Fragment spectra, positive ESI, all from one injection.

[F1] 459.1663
459.1654=16 C25H23N4O5+ (precursor) / 397.1665=25 C24H21N4O2+ (loss of CH2O3) / 369.1703=22 C23H21N4O+ (loss of C2H2O4) / 271.1078=100 C15H15N2O3+ /
243.1131=52 C14H15N2O2+ / 241.0601=11 C13H9N2O3+ / 229.0612=11 C12H9N2O3+ / 213.1024=81 C13H13N2O+ /
185.1069=12 C12H13N2+ / 58.0649=8 C3H8N+
Assignment: Composition C25H23N4O5+; not identified further. Class: Carboxylic acids and derivatives. Eluted at 385 s.

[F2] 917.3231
459.1655=100 / 441.1528=23 / 397.1627=52 / 387.1814=11 /
369.1707=15 / 271.1074=62 C15H15N2O3+ / 243.1118=23 C14H15N2O2+ / 229.0594=32 C10H7N5O2+• /
213.1025=64 C13H13N2O+ / 58.0652=11 C3H8N+
Assignment: Composition C50H45N8O10+; not identified further. This ion alone may not settle the call. Eluted at 386 s.

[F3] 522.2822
123.1160=22 C9H15+ / 109.1011=38 C8H13+ / 95.0852=54 C7H11+ / 93.0700=26 C7H9+ /
83.0864=43 C6H11+ / 81.0701=100 C6H9+ / 69.0693=44 C5H9+ / 67.0541=56 C5H7+ /
57.0330=34 C3H5O+ / 55.0535=29 C4H7+
Assignment: Composition C24H45NO9P+; not identified further. Class: Glycerophospholipids. Eluted at 390 s.

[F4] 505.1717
210.0785=16 C13H10N2O+• / 199.0859=31 C12H11N2O+ / 197.0707=25 C12H9N2O+ / 183.0918=100 C12H11N2+ /
182.0838=7 / 173.0708=40 C10H9N2O+ / 171.0913=40 C11H11N2+ / 158.0831=6 /
156.0806=20 C11H10N+ / 130.0645=8 C9H8N+
Assignment: Ion C26H25N4O7+, likely [M+H]+ of C26H24N4O7; structure open. Class: Carboxylic acids and derivatives. Eluted at 390 s.
Possible structures for C26H24N4O7 [M+H]+ (probability): Tryptoquialanine B, CC(=O)OC(C)c1nc2ccccc2c(=O)n1C1CC2(OC1=O)c1ccccc1N1C(=O)C(C)N(O)C12 (0.18); CC(=O)ON1C(C)C(=O)N2c3ccccc3C3(CC(n4c(C(C)O)nc5ccccc5c4=O)C(=O)O3)C21 (in silico) (0.08); something else (0.74)

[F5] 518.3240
518.3235=85 C26H49NO7P+ (precursor) / 500.3132=17 C26H47NO6P+ (loss of H2O) / 335.2569=2 / 258.1101=3 /
184.0731=96 C5H15NO4P+ / 124.9991=3 / 104.1068=100 C5H14NO+ / 86.0971=5 C5H12N+ /
60.0809=3
Assignment: LPC 18:3, C26H48NO7P, [M+H]+; lysophosphatidylcholine by its class-specific fragments. Eluted at 393 s.

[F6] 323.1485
305.1377=100 C17H21O5+ (loss of H2O) / 287.1281=88 C17H19O4+ (loss of 2 H2O) / 269.1175=13 C17H17O3+ (loss of 3 H2O) / 259.1327=3 /
215.0668=3 / 193.0495=3 / 191.0331=3 / 175.1095=3 /
175.0400=4 / 173.0240=3
Assignment: Ion C17H23O6+, likely [M+H]+ of C17H22O6; structure open. Eluted at 397 s.

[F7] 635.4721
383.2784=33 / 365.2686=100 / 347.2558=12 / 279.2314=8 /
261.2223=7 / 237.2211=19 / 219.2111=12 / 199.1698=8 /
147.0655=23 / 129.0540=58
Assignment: Unassigned. Eluted at 401 s.

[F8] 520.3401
184.0739=100 C5H15NO4P+ / 124.9997=12 C2H6O4P+ / 104.1065=2 / 86.0967=30 C5H12N+ /
60.0810=7 C3H10N+
Assignment: Level 3: LPC 18:2 | C26H50NO7P | [M+H]+. The chain is known only by its carbons and double bonds. Eluted at 406 s.

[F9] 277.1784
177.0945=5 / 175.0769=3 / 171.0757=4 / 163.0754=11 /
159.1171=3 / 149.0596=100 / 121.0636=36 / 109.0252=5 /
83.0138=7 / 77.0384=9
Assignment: No annotation. Eluted at 409 s.

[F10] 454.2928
393.2393=3 / 313.2742=100 C19H37O3+ / 282.2787=4 / 198.0517=2 /
155.0095=5 C3H8O5P+ / 62.0599=13 C2H8NO+ / 44.0489=78 C2H6N+
Assignment: Level 3: LPE 16:0 | C21H44NO7P | [M+H]+. Eluted at 419 s.

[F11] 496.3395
313.2721=2 / 184.0735=100 C5H15NO4P+ / 166.0632=6 C5H13NO3P+ / 124.9997=20 C2H6O4P+ /
104.1069=90 C5H14NO+ / 86.0966=58 C5H12N+ / 71.0852=2 / 60.0809=17 C3H10N+ /
57.0696=6 C4H9+ / 43.0541=3
Assignment: Fragments are those of a lysophosphatidylcholine. Mass fits LPC 16:0, C24H50NO7P, as [M+H]+. Branching and the place of the chain on the backbone are not determined. Eluted at 422 s.

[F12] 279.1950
279.1951=100 C17H27O3+ (precursor) / 261.1843=42 C17H25O2+ (loss of H2O) / 249.1850=42 C16H25O2+ (loss of CH2O) / 177.0906=16 C11H13O2+ /
163.0753=16 C10H11O2+ / 153.0909=14 C9H13O2+ / 151.0750=19 C9H11O2+ / 137.0589=42 C8H9O2+ /
81.0691=12 C6H9+ / 57.0694=21 C4H9+
Assignment: Composition C17H27O3+; not identified further. Eluted at 427 s.

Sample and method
Organism: Penicillium atrosanguineum
MS platform: 6545 Q-TOF LC/MS
Preparation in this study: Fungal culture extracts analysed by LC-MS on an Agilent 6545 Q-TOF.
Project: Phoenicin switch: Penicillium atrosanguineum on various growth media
